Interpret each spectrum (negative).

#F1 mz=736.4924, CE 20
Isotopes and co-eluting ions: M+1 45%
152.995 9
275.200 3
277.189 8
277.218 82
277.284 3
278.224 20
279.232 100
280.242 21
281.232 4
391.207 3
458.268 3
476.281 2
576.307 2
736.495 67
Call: C41H71NO8P-; most likely C41H72NO8P as [M-H]-. No structure assigned. Estimated probability 0.96. It comes off at 3.3 min.
Peak formulas, by exact mass: m/z 736.495 precursor; m/z 279.232 C18H31O2-; m/z 277.218 C18H29O2-; m/z 152.995 C3H6O5P-

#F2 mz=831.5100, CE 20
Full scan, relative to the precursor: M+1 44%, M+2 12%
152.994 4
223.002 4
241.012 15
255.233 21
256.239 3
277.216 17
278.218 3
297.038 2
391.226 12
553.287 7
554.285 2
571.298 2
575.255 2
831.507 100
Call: The ion is C43H76O13P-. Estimated probability 0.99. It comes off at 3.6 min.
Peak formulas, by exact mass: m/z 831.507 precursor; m/z 277.216 C18H29O2-; m/z 255.233 C16H31O2-; m/z 241.012 C6H10O8P-; m/z 223.002 C6H8O7P-

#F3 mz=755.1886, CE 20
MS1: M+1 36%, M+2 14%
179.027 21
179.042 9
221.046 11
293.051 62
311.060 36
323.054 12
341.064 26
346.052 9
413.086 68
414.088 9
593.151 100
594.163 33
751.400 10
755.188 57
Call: Formula C23H41N4O22P ([M-H]-), rings plus double bonds: 6. No structure assigned. It comes off at 0.4 min.

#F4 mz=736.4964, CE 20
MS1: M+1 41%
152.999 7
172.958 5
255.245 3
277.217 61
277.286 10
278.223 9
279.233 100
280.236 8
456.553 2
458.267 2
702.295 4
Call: C41H71NO8P-; most likely C41H72NO8P as [M-H]-. No structure assigned. Estimated probability 0.97. It comes off at 3.3 min.
Peak formulas, by exact mass: m/z 279.233 C18H31O2-; m/z 277.217 C18H29O2-

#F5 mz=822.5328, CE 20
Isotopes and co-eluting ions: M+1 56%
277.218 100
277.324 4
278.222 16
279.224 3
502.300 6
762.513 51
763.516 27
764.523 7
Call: Fragments are those of a phosphatidylcholine. Mass fits PC 18:3_18:3, C44H76NO8P, as [M+HCOO]-. It comes off at 3.6 min.
Peak formulas, by exact mass: m/z 764.523 C43H75NO8P- loss of C2H2O2; m/z 763.516 C43H74NO8P-•; m/z 277.218 C18H29O2-

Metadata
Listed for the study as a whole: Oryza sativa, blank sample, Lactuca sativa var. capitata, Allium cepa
Mass spectrometer: Waters Xevo G2 Q-Tof
This injection: growth med: soil (promix and vermiculite); cultivar: Katsura ooshirouri; tissue: leaf, stem; organism: Cucumis melo
Title: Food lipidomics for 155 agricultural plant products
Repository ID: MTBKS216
